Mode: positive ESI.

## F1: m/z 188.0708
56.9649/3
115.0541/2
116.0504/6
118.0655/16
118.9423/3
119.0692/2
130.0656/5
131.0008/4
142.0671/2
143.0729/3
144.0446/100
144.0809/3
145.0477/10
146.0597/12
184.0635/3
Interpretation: The ion is C11H10NO2+. Likely class: Indoles and derivatives. Estimated probability 0.96. Retention time: 557 s.
Fragment ions: m/z 116.0504 C8H6N+ | m/z 118.0655 C8H8N+ | m/z 130.0656 C9H8N+ | m/z 144.0446 C9H6NO+ | m/z 146.0597 C9H8NO+

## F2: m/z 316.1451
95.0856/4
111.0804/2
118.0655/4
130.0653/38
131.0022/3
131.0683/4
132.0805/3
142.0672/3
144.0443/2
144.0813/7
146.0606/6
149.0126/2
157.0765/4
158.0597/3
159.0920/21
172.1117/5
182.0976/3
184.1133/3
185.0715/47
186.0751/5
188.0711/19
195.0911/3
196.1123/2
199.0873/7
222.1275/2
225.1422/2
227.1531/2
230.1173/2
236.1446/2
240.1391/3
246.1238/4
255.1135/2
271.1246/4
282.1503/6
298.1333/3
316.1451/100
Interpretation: Ion C20H18N3O+, likely [M+H]+ of C20H17N3O; structure open. Estimated probability 0.77. Retention time: 558 s.
Fragment ions: m/z 95.0856 C7H11+ | m/z 111.0804 C7H11O+ | m/z 118.0655 C8H8N+ | m/z 130.0653 C9H8N+ | m/z 132.0805 C9H10N+ | m/z 144.0443 C9H6NO+ | m/z 144.0813 C10H10N+ | m/z 146.0606 C9H8NO+ | m/z 157.0765 C10H9N2+ | m/z 158.0597 C10H8NO+ | m/z 159.0920 C10H11N2+ | m/z 172.1117 C12H14N+ | m/z 182.0976 C13H12N+ | m/z 184.1133 C13H14N+ | m/z 185.0715 C11H9N2O+ | m/z 199.0873 C12H11N2O+ | m/z 222.1275 C16H16N+ | m/z 271.1246 C19H15N2+ | m/z 298.1333 C20H16N3+ | m/z 316.1451 C20H18N3O+ precursor

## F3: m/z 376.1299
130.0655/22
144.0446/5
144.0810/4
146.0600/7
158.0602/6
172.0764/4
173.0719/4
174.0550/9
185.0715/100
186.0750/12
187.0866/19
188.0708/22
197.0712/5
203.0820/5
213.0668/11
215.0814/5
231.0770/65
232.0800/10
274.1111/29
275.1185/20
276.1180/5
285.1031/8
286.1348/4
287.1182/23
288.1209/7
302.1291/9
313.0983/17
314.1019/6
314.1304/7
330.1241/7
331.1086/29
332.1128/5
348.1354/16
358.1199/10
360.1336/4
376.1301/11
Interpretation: Ion C21H18N3O4+, likely [M+H]+ of C21H17N3O4; structure open. Estimated probability 0.93. Retention time: 558 s.
Fragment ions: m/z 130.0655 C9H8N+ | m/z 144.0446 C9H6NO+ | m/z 146.0600 C9H8NO+ | m/z 158.0602 C10H8NO+ | m/z 172.0764 C11H10NO+ | m/z 173.0719 C10H9N2O+ | m/z 174.0550 C10H8NO2+ | m/z 185.0715 C11H9N2O+ | m/z 187.0866 C11H11N2O+ | m/z 188.0708 C11H10NO2+ | m/z 197.0712 C12H9N2O+ | m/z 203.0820 C11H11N2O2+ | m/z 213.0668 C12H9N2O2+ | m/z 215.0814 C12H11N2O2+ | m/z 231.0770 C12H11N2O3+ | m/z 274.1111 C18H14N2O+• | m/z 275.1185 C18H15N2O+ | m/z 285.1031 C19H13N2O+ | m/z 287.1182 C19H15N2O+ | m/z 302.1291 C19H16N3O+ | m/z 313.0983 C20H13N2O2+ | m/z 314.1304 C20H16N3O+ | m/z 330.1241 C20H16N3O2+ | m/z 331.1086 C20H15N2O3+ | m/z 348.1354 C20H18N3O3+ | m/z 358.1199 C21H16N3O3+ | m/z 376.1301 C21H18N3O4+ precursor

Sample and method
Acquired on: maXis
Preparation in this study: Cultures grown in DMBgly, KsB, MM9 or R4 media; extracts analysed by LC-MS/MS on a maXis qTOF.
Medium: DMBgly
Run type: medium control
Project: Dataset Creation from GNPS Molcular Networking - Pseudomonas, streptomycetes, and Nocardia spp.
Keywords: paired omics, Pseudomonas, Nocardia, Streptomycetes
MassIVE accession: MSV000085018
